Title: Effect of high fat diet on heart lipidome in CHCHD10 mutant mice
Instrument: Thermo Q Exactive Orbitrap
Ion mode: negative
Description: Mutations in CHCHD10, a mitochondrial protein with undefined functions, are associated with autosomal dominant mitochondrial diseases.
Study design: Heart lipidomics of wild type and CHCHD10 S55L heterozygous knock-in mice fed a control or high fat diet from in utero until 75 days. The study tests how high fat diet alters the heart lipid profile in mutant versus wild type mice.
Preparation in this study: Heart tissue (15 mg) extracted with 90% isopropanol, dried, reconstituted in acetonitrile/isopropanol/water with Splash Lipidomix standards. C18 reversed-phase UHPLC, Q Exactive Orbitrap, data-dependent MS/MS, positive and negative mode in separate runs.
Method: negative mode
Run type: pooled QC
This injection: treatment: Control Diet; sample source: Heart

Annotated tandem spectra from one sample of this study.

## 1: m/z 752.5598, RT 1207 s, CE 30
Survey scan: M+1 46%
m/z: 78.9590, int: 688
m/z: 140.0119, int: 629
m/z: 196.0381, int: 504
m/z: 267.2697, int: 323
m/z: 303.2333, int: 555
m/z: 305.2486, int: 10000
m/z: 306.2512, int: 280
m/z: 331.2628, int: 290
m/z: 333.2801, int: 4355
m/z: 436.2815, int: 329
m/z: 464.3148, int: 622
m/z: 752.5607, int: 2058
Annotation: Likely formula C43H80NO7P ([M-H]-, ion C43H79NO7P-). Class: Glycerophospholipids.
Peak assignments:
  m/z 752.5607 C43H79NO7P- precursor
  m/z 464.3148 C23H47NO6P-
  m/z 333.2801 C22H37O2-
  m/z 305.2486 C20H33O2-
  m/z 303.2333 C20H31O2-
  m/z 196.0381 C5H11NO5P-
  m/z 140.0119 C2H7NO4P-
  m/z 78.9590 O3P-

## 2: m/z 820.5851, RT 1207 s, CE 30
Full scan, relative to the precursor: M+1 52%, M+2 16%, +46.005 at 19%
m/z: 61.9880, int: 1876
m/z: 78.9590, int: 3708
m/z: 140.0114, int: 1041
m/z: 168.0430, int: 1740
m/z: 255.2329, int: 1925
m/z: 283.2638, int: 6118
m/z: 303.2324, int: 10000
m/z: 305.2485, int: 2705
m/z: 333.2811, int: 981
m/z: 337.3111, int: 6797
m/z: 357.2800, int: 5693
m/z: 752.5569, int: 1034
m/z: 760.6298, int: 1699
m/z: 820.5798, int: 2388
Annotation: Lipid: PE 42:5 (C47H84NO8P, [M-H]-).
Peak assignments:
  m/z 820.5798 C47H83NO8P- precursor
  m/z 357.2800 C24H37O2-
  m/z 337.3111 C22H41O2-
  m/z 305.2485 C20H33O2-
  m/z 303.2324 C20H31O2-
  m/z 283.2638 C18H35O2-
  m/z 255.2329 C16H31O2-
  m/z 168.0430 C4H11NO4P-
  m/z 140.0114 C2H7NO4P-
  m/z 78.9590 O3P-

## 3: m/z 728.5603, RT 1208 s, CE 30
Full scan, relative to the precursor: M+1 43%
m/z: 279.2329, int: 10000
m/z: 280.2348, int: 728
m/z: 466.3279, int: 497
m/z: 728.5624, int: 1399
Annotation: Likely formula C41H80NO7P ([M-H]-, ion C41H79NO7P-). Class: Glycerophospholipids.
Peak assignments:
  m/z 728.5624 C41H79NO7P- precursor
  m/z 279.2329 C18H31O2-

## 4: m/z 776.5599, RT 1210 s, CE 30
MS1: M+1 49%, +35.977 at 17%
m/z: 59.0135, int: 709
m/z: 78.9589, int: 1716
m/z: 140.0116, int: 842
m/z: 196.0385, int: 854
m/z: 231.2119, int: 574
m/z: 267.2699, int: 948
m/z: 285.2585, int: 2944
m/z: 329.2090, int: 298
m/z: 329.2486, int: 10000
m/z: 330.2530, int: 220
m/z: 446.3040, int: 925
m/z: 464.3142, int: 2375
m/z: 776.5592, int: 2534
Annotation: Likely formula C45H80NO7P ([M-H]-, ion C45H79NO7P-). Class: Glycerophospholipids.
Peak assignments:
  m/z 776.5592 C45H79NO7P- precursor
  m/z 464.3142 C23H47NO6P-
  m/z 446.3040 C23H45NO5P-
  m/z 329.2486 C22H33O2-
  m/z 285.2585 C21H33-
  m/z 267.2699 C18H35O-
  m/z 231.2119 C17H27-
  m/z 196.0385 C5H11NO5P-
  m/z 140.0116 C2H7NO4P-
  m/z 78.9589 O3P-
  m/z 59.0135 C2H3O2-

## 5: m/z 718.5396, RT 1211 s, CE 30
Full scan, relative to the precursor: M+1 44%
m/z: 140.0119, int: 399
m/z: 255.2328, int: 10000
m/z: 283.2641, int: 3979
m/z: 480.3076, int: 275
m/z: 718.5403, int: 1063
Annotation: [M-H]- of PE 16:0_18:0, C39H78NO8P (rule-based lipid annotation).
Peak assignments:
  m/z 718.5403 C39H77NO8P- precursor
  m/z 283.2641 C18H35O2-
  m/z 255.2328 C16H31O2-

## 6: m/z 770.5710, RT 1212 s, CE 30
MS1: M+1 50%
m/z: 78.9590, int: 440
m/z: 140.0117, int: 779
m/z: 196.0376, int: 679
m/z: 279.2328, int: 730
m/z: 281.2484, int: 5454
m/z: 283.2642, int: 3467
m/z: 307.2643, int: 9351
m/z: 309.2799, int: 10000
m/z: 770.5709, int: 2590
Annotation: PE 38:2, C43H82NO8P, [M-H]-; phosphatidylethanolamine by its class-specific fragments.
Peak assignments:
  m/z 770.5709 C43H81NO8P- precursor
  m/z 309.2799 C20H37O2-
  m/z 307.2643 C20H35O2-
  m/z 283.2642 C18H35O2-
  m/z 281.2484 C18H33O2-
  m/z 279.2328 C18H31O2-
  m/z 196.0376 C5H11NO5P-
  m/z 140.0117 C2H7NO4P-
  m/z 78.9590 O3P-

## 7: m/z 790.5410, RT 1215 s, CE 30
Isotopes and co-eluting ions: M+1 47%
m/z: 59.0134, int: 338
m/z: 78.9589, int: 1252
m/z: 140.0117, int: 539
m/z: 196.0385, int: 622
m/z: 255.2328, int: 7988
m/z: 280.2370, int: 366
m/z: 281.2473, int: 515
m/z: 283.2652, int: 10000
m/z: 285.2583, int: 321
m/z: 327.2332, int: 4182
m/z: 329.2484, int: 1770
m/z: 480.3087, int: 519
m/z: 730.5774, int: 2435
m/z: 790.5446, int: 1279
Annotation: Lipid: PE 18:0_22:6 (C45H78NO8P, [M-H]-).
Peak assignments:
  m/z 790.5446 C45H77NO8P- precursor
  m/z 480.3087 C23H47NO7P-
  m/z 329.2484 C22H33O2-
  m/z 327.2332 C22H31O2-
  m/z 255.2328 C16H31O2-
  m/z 196.0385 C5H11NO5P-
  m/z 140.0117 C2H7NO4P-
  m/z 78.9589 O3P-

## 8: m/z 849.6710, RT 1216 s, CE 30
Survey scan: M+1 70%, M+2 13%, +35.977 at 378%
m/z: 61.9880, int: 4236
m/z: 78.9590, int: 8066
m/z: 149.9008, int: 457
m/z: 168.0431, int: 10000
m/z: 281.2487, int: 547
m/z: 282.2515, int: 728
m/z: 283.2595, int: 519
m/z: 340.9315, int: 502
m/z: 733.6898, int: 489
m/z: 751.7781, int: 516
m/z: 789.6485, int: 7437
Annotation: The ion is C46H94N2O9P-.
Peak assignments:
  m/z 789.6485 C44H90N2O7P- (C2H4O2 lost)
  m/z 281.2487 C18H33O2-
  m/z 168.0431 C4H11NO4P-
  m/z 78.9590 O3P-

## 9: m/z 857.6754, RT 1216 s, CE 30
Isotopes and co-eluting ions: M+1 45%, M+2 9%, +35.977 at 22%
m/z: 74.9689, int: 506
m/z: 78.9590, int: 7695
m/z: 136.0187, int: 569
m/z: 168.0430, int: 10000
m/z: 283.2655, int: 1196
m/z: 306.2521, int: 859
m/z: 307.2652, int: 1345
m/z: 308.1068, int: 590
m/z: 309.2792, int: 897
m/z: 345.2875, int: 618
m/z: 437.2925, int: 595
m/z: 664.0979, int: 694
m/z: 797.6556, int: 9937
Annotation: Fragments are those of a sphingomyelin. Mass fits SM 42:2;O2, C47H93N2O6P, as [M+HCOO]-.
Peak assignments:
  m/z 797.6556 C46H90N2O6P- (C2H4O2 lost)
  m/z 437.2925 C24H42N2O3P-
  m/z 309.2792 C20H37O2-
  m/z 168.0430 C4H11NO4P-
  m/z 78.9590 O3P-

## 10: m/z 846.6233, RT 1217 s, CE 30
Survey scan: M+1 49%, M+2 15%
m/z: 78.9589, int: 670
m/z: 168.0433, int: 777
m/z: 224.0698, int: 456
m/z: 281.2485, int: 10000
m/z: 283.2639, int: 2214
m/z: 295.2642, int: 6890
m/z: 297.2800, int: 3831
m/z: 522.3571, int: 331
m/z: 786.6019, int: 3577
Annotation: [M+HCOO]- of PC 37:1, C45H88NO8P (rule-based lipid annotation).
Peak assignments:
  m/z 786.6019 C44H85NO8P- (C2H4O2 lost)
  m/z 297.2800 C19H37O2-
  m/z 295.2642 C19H35O2-
  m/z 283.2639 C18H35O2-
  m/z 281.2485 C18H33O2-
  m/z 224.0698 C7H15NO5P-
  m/z 168.0433 C4H11NO4P-
  m/z 78.9589 O3P-

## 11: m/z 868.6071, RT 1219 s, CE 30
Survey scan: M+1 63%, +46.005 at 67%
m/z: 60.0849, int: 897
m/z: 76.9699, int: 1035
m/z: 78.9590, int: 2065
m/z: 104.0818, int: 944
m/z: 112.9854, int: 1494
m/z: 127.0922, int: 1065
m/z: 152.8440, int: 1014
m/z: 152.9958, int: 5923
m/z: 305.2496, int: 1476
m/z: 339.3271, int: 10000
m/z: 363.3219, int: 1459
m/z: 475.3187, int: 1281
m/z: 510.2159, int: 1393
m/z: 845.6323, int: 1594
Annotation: Lipid PS 42:3 (C48H88NO10P, [M-H]-); chains and positions are not fixed.
Peak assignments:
  m/z 475.3187 C25H48O6P-
  m/z 339.3271 C22H43O2-
  m/z 152.9958 C3H6O5P-
  m/z 78.9590 O3P-

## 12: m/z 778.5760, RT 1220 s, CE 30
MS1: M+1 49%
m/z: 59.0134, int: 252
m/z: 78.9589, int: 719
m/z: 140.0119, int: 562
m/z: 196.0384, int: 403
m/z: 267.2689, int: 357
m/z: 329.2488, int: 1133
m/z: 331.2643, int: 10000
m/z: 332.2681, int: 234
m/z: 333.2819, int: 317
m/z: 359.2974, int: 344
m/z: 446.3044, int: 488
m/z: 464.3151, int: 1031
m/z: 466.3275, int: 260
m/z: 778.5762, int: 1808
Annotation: The ion is C45H81NO7P-. Class: Glycerophospholipids.
Peak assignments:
  m/z 778.5762 C45H81NO7P- precursor
  m/z 464.3151 C23H47NO6P-
  m/z 446.3044 C23H45NO5P-
  m/z 331.2643 C22H35O2-
  m/z 329.2488 C22H33O2-
  m/z 196.0384 C5H11NO5P-
  m/z 140.0119 C2H7NO4P-
  m/z 78.9589 O3P-

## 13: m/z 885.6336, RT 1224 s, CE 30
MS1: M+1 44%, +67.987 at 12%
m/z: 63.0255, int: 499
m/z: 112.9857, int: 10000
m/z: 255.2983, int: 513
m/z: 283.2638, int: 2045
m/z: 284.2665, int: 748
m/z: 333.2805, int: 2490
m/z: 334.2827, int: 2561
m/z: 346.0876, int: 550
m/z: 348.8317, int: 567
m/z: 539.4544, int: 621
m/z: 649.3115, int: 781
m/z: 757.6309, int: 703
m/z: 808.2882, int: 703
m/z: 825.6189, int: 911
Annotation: Unassigned.

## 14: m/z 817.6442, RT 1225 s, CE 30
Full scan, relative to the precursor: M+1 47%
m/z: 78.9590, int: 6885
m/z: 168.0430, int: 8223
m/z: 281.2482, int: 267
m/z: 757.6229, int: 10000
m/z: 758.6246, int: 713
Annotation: SM 39:1;O2, C44H89N2O6P, [M+HCOO]-; sphingomyelin by its class-specific fragments.
Peak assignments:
  m/z 757.6229 C43H86N2O6P- (C2H4O2 lost)
  m/z 168.0430 C4H11NO4P-
  m/z 78.9590 O3P-

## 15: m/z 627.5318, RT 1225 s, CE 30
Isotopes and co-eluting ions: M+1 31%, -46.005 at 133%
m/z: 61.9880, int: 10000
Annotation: The ion is C36H71N2O6-. Another ion of the same compound would help confirm this.

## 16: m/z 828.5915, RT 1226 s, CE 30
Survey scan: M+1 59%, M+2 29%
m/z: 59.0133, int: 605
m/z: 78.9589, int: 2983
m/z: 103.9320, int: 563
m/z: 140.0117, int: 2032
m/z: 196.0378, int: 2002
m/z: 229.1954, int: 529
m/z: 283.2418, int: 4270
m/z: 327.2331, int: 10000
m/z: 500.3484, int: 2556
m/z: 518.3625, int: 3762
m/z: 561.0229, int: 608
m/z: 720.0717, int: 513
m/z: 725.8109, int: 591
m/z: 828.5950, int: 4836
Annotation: The ion is C49H83NO7P-. Class: Glycerophospholipids.
Peak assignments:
  m/z 828.5950 C49H83NO7P- precursor
  m/z 327.2331 C22H31O2-
  m/z 229.1954 C17H25-
  m/z 196.0378 C5H11NO5P-
  m/z 140.0117 C2H7NO4P-
  m/z 78.9589 O3P-
  m/z 59.0133 C2H3O2-

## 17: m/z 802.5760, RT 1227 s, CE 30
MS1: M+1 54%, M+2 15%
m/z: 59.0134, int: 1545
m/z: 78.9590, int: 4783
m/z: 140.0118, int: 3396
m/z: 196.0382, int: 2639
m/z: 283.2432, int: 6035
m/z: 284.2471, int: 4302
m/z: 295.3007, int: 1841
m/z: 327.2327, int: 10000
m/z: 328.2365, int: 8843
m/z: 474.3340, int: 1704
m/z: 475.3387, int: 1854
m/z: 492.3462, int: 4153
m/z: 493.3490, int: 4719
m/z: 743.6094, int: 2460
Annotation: The ion is C47H81NO7P-. Class: Glycerophospholipids.
Peak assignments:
  m/z 492.3462 C25H51NO6P-
  m/z 474.3340 C25H49NO5P-
  m/z 327.2327 C22H31O2-
  m/z 295.3007 C20H39O-
  m/z 283.2432 C21H31-
  m/z 196.0382 C5H11NO5P-
  m/z 140.0118 C2H7NO4P-
  m/z 78.9590 O3P-
  m/z 59.0134 C2H3O2-

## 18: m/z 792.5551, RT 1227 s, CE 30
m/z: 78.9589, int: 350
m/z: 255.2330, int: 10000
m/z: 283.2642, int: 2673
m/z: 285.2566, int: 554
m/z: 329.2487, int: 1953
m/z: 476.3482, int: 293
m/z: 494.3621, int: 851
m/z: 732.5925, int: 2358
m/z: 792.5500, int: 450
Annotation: Likely formula C45H80NO8P ([M-H]-, ion C45H79NO8P-). Class: Glycerophospholipids.
Peak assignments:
  m/z 792.5500 C45H79NO8P- precursor
  m/z 494.3621 C25H53NO6P-
  m/z 329.2487 C22H33O2-
  m/z 283.2642 C18H35O2-
  m/z 255.2330 C16H31O2-
Structure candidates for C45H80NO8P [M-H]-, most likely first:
  PE-NMe2(22:5(4Z,7Z,10Z,13Z,16Z)/16:0), CCCCCC=CCC=CCC=CCC=CCC=CCCC(=O)OCC(COP(=O)(O)OCCN(C)C)OC(=O)CCCCCCCCCCCCCCC, p=0.17
  PE-NMe2(16:0/22:5(4Z,7Z,10Z,13Z,16Z)), CCCCCC=CCC=CCC=CCC=CCC=CCCC(=O)OC(COC(=O)CCCCCCCCCCCCCCC)COP(=O)(O)OCCN(C)C, p=0.15
  not listed, p=0.68

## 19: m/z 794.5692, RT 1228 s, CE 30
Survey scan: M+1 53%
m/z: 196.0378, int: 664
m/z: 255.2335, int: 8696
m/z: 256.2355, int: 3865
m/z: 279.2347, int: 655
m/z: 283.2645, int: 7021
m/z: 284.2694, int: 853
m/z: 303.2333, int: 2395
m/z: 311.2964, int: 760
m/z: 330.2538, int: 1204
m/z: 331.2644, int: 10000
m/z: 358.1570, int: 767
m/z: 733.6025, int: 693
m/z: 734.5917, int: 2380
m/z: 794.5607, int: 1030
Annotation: Fragments are those of a phosphatidylethanolamine. Mass fits PE 18:0_22:4, C45H82NO8P, as [M-H]-.
Peak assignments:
  m/z 358.1570 C20H25NO3P-
  m/z 331.2644 C22H35O2-
  m/z 311.2964 C20H39O2-
  m/z 303.2333 C20H31O2-
  m/z 283.2645 C18H35O2-
  m/z 255.2335 C16H31O2-
  m/z 196.0378 C5H11NO5P-

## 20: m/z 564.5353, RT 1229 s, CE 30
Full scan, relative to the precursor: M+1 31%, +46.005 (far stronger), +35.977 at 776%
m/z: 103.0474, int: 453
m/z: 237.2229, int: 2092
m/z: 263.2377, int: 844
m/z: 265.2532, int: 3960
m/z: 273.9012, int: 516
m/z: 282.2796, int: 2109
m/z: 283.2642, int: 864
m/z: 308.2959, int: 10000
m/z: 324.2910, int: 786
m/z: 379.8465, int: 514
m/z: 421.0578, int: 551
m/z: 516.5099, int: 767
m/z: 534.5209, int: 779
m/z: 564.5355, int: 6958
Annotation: Cer 36:1;O2, C36H71NO3, [M-H]- (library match). (ceramide).
Peak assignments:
  m/z 564.5355 C36H70NO3- precursor
  m/z 324.2910 C20H38NO2-
  m/z 308.2959 C20H38NO-
  m/z 283.2642 C18H35O2-
  m/z 282.2796 C18H36NO-
  m/z 265.2532 C18H33O-
  m/z 263.2377 C18H31O-
  m/z 237.2229 C16H29O-

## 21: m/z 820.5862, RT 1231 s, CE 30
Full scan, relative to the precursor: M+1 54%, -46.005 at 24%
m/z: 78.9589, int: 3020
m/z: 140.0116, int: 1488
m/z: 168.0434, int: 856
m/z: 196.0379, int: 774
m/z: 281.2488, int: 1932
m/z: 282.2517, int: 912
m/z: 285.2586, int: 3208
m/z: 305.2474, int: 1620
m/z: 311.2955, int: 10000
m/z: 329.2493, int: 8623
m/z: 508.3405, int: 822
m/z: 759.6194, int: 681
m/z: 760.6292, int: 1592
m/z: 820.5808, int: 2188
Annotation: Lipid: PE 20:0_22:5 (C47H84NO8P, [M-H]-). Double-bond positions are not determined.
Peak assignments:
  m/z 820.5808 C47H83NO8P- precursor
  m/z 508.3405 C25H51NO7P-
  m/z 329.2493 C22H33O2-
  m/z 311.2955 C20H39O2-
  m/z 285.2586 C21H33-
  m/z 281.2488 C18H33O2-
  m/z 196.0379 C5H11NO5P-
  m/z 168.0434 C4H11NO4P-
  m/z 140.0116 C2H7NO4P-
  m/z 78.9589 O3P-

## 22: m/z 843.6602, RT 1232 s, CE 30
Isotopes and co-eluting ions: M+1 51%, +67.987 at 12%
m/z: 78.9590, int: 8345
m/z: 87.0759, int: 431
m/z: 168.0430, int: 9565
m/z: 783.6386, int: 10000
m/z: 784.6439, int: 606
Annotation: SM 41:2;O2, C46H91N2O6P, [M+HCOO]-; sphingomyelin by its class-specific fragments.
Peak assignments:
  m/z 783.6386 C45H88N2O6P- (C2H4O2 lost)
  m/z 168.0430 C4H11NO4P-
  m/z 78.9590 O3P-

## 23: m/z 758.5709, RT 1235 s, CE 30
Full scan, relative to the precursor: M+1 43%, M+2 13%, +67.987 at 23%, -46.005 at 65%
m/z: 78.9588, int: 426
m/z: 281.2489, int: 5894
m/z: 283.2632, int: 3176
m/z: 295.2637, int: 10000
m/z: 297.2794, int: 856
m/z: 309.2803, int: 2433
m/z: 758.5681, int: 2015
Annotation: The ion is C42H81NO8P-. Class: Glycerophospholipids.
Peak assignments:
  m/z 758.5681 C42H81NO8P- precursor
  m/z 309.2803 C20H37O2-
  m/z 297.2794 C19H37O2-
  m/z 295.2637 C19H35O2-
  m/z 283.2632 C18H35O2-
  m/z 281.2489 C18H33O2-
  m/z 78.9588 O3P-

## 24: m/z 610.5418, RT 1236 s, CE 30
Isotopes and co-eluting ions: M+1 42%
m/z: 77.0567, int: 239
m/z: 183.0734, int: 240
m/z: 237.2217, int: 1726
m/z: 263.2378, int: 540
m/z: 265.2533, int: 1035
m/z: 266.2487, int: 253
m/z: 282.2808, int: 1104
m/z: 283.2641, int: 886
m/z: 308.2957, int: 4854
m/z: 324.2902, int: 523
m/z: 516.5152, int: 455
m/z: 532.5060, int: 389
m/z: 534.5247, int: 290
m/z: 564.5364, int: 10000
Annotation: The ion is C37H72NO5-. Class: Sphingolipids.
Peak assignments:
  m/z 564.5364 C36H70NO3- (CH2O2 lost)
  m/z 516.5152 C35H66NO- (C2H6O4 lost)
  m/z 324.2902 C20H38NO2-
  m/z 308.2957 C20H38NO-
  m/z 283.2641 C18H35O2-
  m/z 282.2808 C18H36NO-
  m/z 265.2533 C18H33O-
  m/z 263.2378 C18H31O-
  m/z 237.2217 C16H29O-

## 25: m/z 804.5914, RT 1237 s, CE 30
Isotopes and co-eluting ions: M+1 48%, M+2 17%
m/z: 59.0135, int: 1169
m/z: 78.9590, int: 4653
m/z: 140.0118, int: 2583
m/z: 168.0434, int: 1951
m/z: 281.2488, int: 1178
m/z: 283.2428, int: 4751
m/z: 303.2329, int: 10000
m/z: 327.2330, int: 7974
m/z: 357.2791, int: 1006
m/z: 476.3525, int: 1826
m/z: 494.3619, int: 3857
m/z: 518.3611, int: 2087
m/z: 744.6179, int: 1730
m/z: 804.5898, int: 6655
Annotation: Likely formula C47H84NO7P ([M-H]-, ion C47H83NO7P-). Class: Glycerophospholipids.
Peak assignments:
  m/z 804.5898 C47H83NO7P- precursor
  m/z 518.3611 C27H53NO6P-
  m/z 494.3619 C25H53NO6P-
  m/z 357.2791 C24H37O2-
  m/z 327.2330 C22H31O2-
  m/z 303.2329 C20H31O2-
  m/z 283.2428 C21H31-
  m/z 281.2488 C18H33O2-
  m/z 168.0434 C4H11NO4P-
  m/z 140.0118 C2H7NO4P-
  m/z 78.9590 O3P-
  m/z 59.0135 C2H3O2-
Structure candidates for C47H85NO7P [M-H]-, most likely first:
  CCCCCCCCCC=CC=CC=CC=CC=CC=CC(=O)OC(CCOCCCCCCCCCCCCCCCC)COP(=O)(O)OCC[N+](C)(C)C, p=0.10
  not listed, p=0.90

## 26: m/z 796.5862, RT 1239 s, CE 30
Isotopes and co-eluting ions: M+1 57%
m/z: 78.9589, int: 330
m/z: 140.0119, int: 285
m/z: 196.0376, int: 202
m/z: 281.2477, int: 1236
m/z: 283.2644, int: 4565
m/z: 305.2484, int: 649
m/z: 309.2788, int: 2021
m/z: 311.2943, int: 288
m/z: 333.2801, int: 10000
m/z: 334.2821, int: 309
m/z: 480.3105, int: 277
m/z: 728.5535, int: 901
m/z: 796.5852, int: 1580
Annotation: PE 18:0_22:3, C45H84NO8P, [M-H]-; phosphatidylethanolamine by its class-specific fragments.
Peak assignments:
  m/z 796.5852 C45H83NO8P- precursor
  m/z 333.2801 C22H37O2-
  m/z 309.2788 C20H37O2-
  m/z 305.2484 C20H33O2-
  m/z 283.2644 C18H35O2-
  m/z 281.2477 C18H33O2-

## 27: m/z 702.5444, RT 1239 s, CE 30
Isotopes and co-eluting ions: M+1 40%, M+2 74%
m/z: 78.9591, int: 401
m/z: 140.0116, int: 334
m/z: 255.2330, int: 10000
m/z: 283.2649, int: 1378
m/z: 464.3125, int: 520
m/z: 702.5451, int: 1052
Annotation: The ion is C39H77NO7P-. Class: Glycerophospholipids.
Peak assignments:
  m/z 702.5451 C39H77NO7P- precursor
  m/z 283.2649 C18H35O2-
  m/z 255.2330 C16H31O2-
  m/z 78.9591 O3P-

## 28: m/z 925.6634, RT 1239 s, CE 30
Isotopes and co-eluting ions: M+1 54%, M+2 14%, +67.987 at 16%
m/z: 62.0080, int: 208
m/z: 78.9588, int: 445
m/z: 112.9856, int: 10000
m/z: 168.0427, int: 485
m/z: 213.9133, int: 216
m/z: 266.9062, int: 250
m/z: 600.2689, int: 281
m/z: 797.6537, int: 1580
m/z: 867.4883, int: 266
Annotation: The ion is C49H95N2NaO10P-. Another ion of the same compound would help confirm this.
Peak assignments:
  m/z 112.9856 C2H2NaO4-
  m/z 78.9588 O3P-

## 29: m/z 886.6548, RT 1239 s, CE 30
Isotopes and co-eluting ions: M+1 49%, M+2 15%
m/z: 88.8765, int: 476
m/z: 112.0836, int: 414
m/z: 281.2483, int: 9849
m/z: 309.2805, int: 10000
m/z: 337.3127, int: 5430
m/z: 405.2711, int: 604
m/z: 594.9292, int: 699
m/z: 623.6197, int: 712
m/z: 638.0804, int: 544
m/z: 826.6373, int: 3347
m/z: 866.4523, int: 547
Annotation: [M+HCOO]- of PC 40:2, C48H92NO8P (rule-based lipid annotation).
Peak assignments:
  m/z 309.2805 C20H37O2-
  m/z 281.2483 C18H33O2-

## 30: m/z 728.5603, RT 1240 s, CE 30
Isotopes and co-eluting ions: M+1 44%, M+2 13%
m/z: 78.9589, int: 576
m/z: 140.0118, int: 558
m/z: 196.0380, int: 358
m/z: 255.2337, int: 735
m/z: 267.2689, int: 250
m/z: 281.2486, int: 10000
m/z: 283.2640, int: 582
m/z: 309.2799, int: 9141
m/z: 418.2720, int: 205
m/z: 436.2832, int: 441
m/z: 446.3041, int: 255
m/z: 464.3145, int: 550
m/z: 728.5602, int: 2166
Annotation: The ion is C41H79NO7P-. Class: Glycerophospholipids.
Peak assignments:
  m/z 728.5602 C41H79NO7P- precursor
  m/z 464.3145 C23H47NO6P-
  m/z 436.2832 C21H43NO6P-
  m/z 309.2799 C20H37O2-
  m/z 283.2640 C18H35O2-
  m/z 281.2486 C18H33O2-
  m/z 255.2337 C16H31O2-
  m/z 140.0118 C2H7NO4P-
  m/z 78.9589 O3P-

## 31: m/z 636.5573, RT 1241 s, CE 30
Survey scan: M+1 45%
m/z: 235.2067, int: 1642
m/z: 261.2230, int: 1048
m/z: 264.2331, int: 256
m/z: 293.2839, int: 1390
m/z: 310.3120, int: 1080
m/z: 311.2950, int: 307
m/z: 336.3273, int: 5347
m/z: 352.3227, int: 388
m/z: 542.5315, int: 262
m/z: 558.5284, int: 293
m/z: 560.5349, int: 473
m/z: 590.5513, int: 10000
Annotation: The ion is C39H74NO5-. Class: Fatty Acyls.
Peak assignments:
  m/z 590.5513 C38H72NO3- (CH2O2 lost)
  m/z 336.3273 C22H42NO-
  m/z 310.3120 C20H40NO-
  m/z 261.2230 C18H29O-
  m/z 235.2067 C16H27O-

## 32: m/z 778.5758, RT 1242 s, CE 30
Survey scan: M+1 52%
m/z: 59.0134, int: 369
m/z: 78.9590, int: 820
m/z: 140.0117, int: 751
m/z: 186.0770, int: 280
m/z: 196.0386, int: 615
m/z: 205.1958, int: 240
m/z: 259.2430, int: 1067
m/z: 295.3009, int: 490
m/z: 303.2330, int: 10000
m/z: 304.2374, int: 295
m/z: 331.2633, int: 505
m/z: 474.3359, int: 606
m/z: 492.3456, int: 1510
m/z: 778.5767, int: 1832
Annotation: Likely formula C45H82NO7P ([M-H]-, ion C45H81NO7P-). Class: Glycerophospholipids.
Peak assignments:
  m/z 778.5767 C45H81NO7P- precursor
  m/z 492.3456 C25H51NO6P-
  m/z 474.3359 C25H49NO5P-
  m/z 331.2633 C22H35O2-
  m/z 303.2330 C20H31O2-
  m/z 295.3009 C20H39O-
  m/z 259.2430 C19H31-
  m/z 196.0386 C5H11NO5P-
  m/z 140.0117 C2H7NO4P-
  m/z 78.9590 O3P-

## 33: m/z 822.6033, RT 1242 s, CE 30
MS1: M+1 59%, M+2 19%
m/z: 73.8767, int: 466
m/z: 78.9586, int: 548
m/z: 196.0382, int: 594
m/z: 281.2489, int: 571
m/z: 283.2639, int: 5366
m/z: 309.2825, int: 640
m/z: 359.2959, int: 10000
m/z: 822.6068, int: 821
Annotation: Lipid: PE 18:0_24:4 (C47H86NO8P, [M-H]-).
Peak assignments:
  m/z 822.6068 C47H85NO8P- precursor
  m/z 359.2959 C24H39O2-
  m/z 283.2639 C18H35O2-
  m/z 281.2489 C18H33O2-
  m/z 196.0382 C5H11NO5P-
  m/z 78.9586 O3P-
